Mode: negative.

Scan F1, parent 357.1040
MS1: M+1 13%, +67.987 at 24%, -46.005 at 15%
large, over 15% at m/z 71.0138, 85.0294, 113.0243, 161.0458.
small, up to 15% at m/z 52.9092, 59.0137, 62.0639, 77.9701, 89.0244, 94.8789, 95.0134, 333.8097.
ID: The ion is C12H21O12-. It comes off at 8.3 min. Energy setting: 57.
Annotated peaks: 59.0137 C2H3O2- | 71.0138 C3H3O2- | 85.0294 C4H5O2- | 89.0244 C3H5O3- | 95.0134 C5H3O2- | 113.0243 C5H5O3- | 161.0458 C6H9O5-

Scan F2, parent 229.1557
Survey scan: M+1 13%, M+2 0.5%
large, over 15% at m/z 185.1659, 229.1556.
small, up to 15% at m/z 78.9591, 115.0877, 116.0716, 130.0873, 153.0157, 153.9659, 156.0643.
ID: C11H21N2O3-; most likely C11H22N2O3 as [M-H]-. No structure assigned. Likely class: Carboxylic acids and derivatives. It comes off at 6.6 min. Energy setting: 57.
Annotated peaks: 115.0877 C5H11N2O- | 116.0716 C5H10NO2- | 130.0873 C6H12NO2- loss of C5H9NO | 185.1659 C10H21N2O- loss of CO2 | 229.1556 C11H21N2O3- precursor
Possible structures for C11H22N2O3 [M-H]- (probability): Valylleucine, CC(C)CC(NC(=O)C(N)C(C)C)C(=O)O: 0.24 | ValylIsoleucine, CCC(C)C(NC(=O)C(N)C(C)C)C(=O)O: 0.15 | Leucylvaline, CC(C)CC(N)C(=O)NC(C(=O)O)C(C)C: 0.03 | none of these: 0.58

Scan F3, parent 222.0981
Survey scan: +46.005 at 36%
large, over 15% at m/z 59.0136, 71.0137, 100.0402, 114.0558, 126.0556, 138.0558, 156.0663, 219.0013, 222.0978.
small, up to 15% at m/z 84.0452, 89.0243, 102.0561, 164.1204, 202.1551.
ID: C8H16NO6-; most likely C8H17NO6 as [M-H]-. No structure assigned. Likely class: Organooxygen compounds. It comes off at 7.6 min. Energy setting: 57.
Annotated peaks: 59.0136 C2H3O2- | 71.0137 C3H3O2- | 84.0452 C4H6NO- | 89.0243 C3H5O3- | 100.0402 C4H6NO2- | 102.0561 C4H8NO2- | 114.0558 C5H8NO2- | 126.0556 C6H8NO2- loss of C2H8O4 | 138.0558 C7H8NO2- loss of CH8O4 | 156.0663 C7H10NO3- loss of CH6O3 | 222.0978 C8H16NO6- precursor
Possible structures for C8H17NO6 [M-H]- (probability): N-(1,3,4,5,6-pentahydroxyhexan-2-yl)acetamide, CC(=O)NC(CO)C(O)C(O)C(O)CO: 0.41 | N-[(2S,3R,4R,5R)-2,3,4,5,6-pentahydroxyhexyl]acetamide, CC(=O)NCC(O)C(O)C(O)C(O)CO: 0.03 | CC(=O)NC(CO)C(O)C(CO)OCO: 0.03 | none of these: 0.53

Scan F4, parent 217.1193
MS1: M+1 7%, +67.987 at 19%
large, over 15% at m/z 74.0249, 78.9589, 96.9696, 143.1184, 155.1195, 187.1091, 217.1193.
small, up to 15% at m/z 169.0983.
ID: C9H17N2O4-; most likely C9H18N2O4 as [M-H]-. No structure assigned. It comes off at 8.0 min. Energy setting: 57.
Annotated peaks: 74.0249 C2H4NO2- | 143.1184 C7H15N2O- loss of C2H2O3 | 155.1195 C8H15N2O- loss of CH2O3 | 169.0983 C8H13N2O2- loss of CH4O2 | 187.1091 C8H15N2O3- loss of CH2O | 217.1193 C9H17N2O4- precursor
Possible structures for C9H18N2O4 [M-H]- (probability): Leu-Ser, CC(C)CC(N)C(=O)NC(CO)C(=O)O: 0.16 | isoleucylserine, CCC(C)C(N)C(=O)NC(CO)C(=O)O: 0.11 | none of these: 0.73

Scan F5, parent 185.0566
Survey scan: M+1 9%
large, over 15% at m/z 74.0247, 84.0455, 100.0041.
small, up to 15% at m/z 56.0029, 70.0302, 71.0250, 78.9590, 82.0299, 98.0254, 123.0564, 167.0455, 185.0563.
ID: The ion is C7H9N2O4-. Likely class: Carboxylic acids and derivatives. Possibly formed in the source. It comes off at 6.5 min. Energy setting: 57.
Annotated peaks: 74.0247 C2H4NO2- | 82.0299 C4H4NO- | 84.0455 C4H6NO- | 98.0254 C4H4NO2- loss of C3H5NO2 | 100.0041 C3H2NO3- loss of C4H7NO | 123.0564 C6H7N2O- loss of CH2O3 | 167.0455 C7H7N2O3- loss of H2O | 185.0563 C7H9N2O4- precursor

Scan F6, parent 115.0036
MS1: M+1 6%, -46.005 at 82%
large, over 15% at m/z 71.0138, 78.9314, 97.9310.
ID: The ion is C4H3O4-. It comes off at 8.1 min. Energy setting: 57.
Annotated peaks: 71.0138 C3H3O2- loss of CO2

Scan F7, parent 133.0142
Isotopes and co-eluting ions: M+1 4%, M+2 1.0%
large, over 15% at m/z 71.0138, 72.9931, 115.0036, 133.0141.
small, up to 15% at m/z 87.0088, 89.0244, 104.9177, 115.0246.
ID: The ion is C4H5O5-. Likely class: Hydroxy acids and derivatives. It comes off at 8.2 min. Energy setting: 57.
Annotated peaks: 71.0138 C3H3O2- loss of CH2O3 | 72.9931 C2HO3- loss of C2H4O2 | 89.0244 C3H5O3- loss of CO2 | 115.0036 C4H3O4- loss of H2O | 133.0141 C4H5O5- precursor

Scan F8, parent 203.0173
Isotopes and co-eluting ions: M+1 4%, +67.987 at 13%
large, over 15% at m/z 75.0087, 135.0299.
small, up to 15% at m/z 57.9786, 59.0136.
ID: The ion is C5H8NaO7-. Another ion of the same compound would help confirm this. It comes off at 8.0 min. Energy setting: 57.
Annotated peaks: 59.0136 C2H3O2- | 75.0087 C2H3O3- | 135.0299 C4H7O5- loss of CHNaO2

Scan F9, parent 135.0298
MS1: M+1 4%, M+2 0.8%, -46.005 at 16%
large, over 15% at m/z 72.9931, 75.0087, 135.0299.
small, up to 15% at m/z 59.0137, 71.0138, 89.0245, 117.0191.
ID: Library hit: Threonic acid; C4H8O5; [M-H]-; O=C(O)C(O)C(O)CO. Compound class: Organic oxygen compounds > Organooxygen compounds. Co-elutes with F8, which gives this ion as a fragment: possibly formed in the source. It comes off at 8.0 min. Energy setting: 57.
Annotated peaks: 59.0137 C2H3O2- acetate or sugar cross-ring ion | 71.0138 C3H3O2- loss of CH2O2 + H2O | 72.9931 C2HO3- loss of C2H6O2 | 75.0087 C2H3O3- loss of C2H4O2 | 89.0245 C3H5O3- loss of CH2O2 | 117.0191 C4H5O4- loss of H2O | 135.0299 C4H7O5- precursor

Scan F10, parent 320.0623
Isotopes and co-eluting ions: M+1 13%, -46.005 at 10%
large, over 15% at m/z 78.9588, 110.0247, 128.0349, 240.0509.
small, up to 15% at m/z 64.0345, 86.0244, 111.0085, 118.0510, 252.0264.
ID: The ion is C11H14NO10-. Likely class: Carboxylic acids and derivatives. It comes off at 8.3 min. Energy setting: 57.
Annotated peaks: 86.0244 C3H4NO2- | 110.0247 C5H4NO2- | 111.0085 C5H3O3- | 118.0510 C4H8NO3- | 128.0349 C5H6NO3- | 240.0509 C10H10NO6- loss of CH4O4

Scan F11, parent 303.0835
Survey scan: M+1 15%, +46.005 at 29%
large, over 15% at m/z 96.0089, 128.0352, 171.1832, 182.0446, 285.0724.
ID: The ion is C11H15N2O8-. It comes off at 8.2 min. Energy setting: 57.
Annotated peaks: 96.0089 C4H2NO2- | 128.0352 C5H6NO3- | 285.0724 C11H13N2O7- loss of H2O

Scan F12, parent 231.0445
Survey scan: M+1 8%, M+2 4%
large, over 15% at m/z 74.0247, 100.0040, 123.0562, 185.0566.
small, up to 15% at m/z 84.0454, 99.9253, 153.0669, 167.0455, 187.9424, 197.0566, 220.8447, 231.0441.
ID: C8H11N2O4S-; most likely C8H12N2O4S as [M-H]-. No structure assigned. Likely class: Carboxylic acids and derivatives. It comes off at 6.6 min. Energy setting: 57.
Annotated peaks: 74.0247 C2H4NO2- | 84.0454 C4H6NO- | 100.0040 C3H2NO3- | 123.0562 C6H7N2O- | 153.0669 C7H9N2O2- loss of CH2O2S | 167.0455 C7H7N2O3- loss of CH4OS | 185.0566 C7H9N2O4- loss of CH2S | 197.0566 C8H9N2O4- loss of H2S | 231.0441 C8H11N2O4S- precursor

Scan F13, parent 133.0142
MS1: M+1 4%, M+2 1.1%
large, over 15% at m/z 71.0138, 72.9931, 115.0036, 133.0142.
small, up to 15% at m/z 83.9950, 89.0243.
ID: The ion is C4H5O5-. Likely class: Hydroxy acids and derivatives. It comes off at 8.1 min. Energy setting: 57.
Annotated peaks: 71.0138 C3H3O2- loss of CH2O3 | 72.9931 C2HO3- loss of C2H4O2 | 89.0243 C3H5O3- loss of CO2 | 115.0036 C4H3O4- loss of H2O | 133.0142 C4H5O5- precursor

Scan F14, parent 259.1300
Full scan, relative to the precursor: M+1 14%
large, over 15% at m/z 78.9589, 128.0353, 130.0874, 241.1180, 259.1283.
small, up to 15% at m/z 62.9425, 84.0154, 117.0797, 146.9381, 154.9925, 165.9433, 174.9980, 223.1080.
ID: The ion is C11H19N2O5-. Likely class: Carboxylic acids and derivatives. It comes off at 8.1 min. Energy setting: 57.
Annotated peaks: 128.0353 C5H6NO3- | 130.0874 C6H12NO2- | 223.1080 C11H15N2O3- loss of 2 H2O | 259.1283 C11H19N2O5- precursor

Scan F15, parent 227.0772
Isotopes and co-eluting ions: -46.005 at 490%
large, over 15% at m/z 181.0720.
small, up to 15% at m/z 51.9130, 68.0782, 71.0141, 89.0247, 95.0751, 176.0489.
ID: The ion is C7H15O8-. Likely class: Organooxygen compounds. It comes off at 7.8 min. Energy setting: 57.
Annotated peaks: 71.0141 C3H3O2- | 89.0247 C3H5O3- | 181.0720 C6H13O6- loss of CH2O2

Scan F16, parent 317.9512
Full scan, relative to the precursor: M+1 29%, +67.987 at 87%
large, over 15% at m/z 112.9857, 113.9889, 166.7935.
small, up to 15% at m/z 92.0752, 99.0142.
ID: Unassigned. It comes off at 7.9 min. Energy setting: 57.

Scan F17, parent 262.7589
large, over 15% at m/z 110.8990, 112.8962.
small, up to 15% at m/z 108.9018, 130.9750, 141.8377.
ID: Unknown. It comes off at 6.9 min. Energy setting: 57.

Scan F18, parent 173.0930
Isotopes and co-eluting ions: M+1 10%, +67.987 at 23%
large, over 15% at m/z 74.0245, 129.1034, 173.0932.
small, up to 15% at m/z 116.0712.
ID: C7H13N2O3-; most likely C7H14N2O3 as [M-H]-. No structure assigned. It comes off at 8.0 min. Energy setting: 57.
Annotated peaks: 74.0245 C2H4NO2- loss of C5H9NO | 116.0712 C5H10NO2- loss of C2H3NO | 129.1034 C6H13N2O- loss of CO2 | 173.0932 C7H13N2O3- precursor
Possible structures for C7H14N2O3 [M-H]- (probability): 2-(5-aminopentanoylamino)acetic acid, NCCCCC(=O)NCC(=O)O (in silico): 0.09 | CCN(C)CC(=O)NCC(=O)O (in silico): 0.04 | CCC(NC)C(=O)NCC(=O)O (in silico): 0.03 | none of these: 0.84

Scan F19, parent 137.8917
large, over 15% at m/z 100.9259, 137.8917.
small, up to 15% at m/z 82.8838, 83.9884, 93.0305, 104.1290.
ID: Unknown. It comes off at 6.8 min. Energy setting: 57.

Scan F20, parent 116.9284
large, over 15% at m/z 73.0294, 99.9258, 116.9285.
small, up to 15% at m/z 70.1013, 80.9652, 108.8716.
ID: No confident match or formula. It comes off at 7.0 min. Energy setting: 57.

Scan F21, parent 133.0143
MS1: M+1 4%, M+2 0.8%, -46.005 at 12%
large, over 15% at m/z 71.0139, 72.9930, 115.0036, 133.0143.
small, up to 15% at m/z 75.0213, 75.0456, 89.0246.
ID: The ion is C4H5O5-. Likely class: Hydroxy acids and derivatives. It comes off at 8.1 min. Energy setting: 57.
Annotated peaks: 71.0139 C3H3O2- loss of CH2O3 | 72.9930 C2HO3- loss of C2H4O2 | 89.0246 C3H5O3- loss of CO2 | 115.0036 C4H3O4- loss of H2O | 133.0143 C4H5O5- precursor

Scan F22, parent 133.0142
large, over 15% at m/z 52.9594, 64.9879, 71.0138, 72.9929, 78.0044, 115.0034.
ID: The ion is C4H5O5-. It comes off at 8.0 min. Energy setting: 57.
Annotated peaks: 64.9879 HO4- loss of C4H4O | 71.0138 C3H3O2- loss of CH2O3 | 72.9929 C2HO3- loss of C2H4O2 | 115.0034 C4H3O4- loss of H2O

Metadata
Species: Homo sapiens
Instrument: Thermo Q Exactive HF hybrid Orbitrap
Preparation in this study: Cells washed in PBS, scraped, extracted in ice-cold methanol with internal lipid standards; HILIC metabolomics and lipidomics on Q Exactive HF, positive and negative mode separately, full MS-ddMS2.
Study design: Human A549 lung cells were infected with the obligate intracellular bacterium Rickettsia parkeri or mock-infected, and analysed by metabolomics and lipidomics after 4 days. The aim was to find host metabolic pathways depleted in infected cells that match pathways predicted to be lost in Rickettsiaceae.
Time: 4 days
Treatment: mock infection (DMEM only)
Material: A549 cells
Strain: A549
Study: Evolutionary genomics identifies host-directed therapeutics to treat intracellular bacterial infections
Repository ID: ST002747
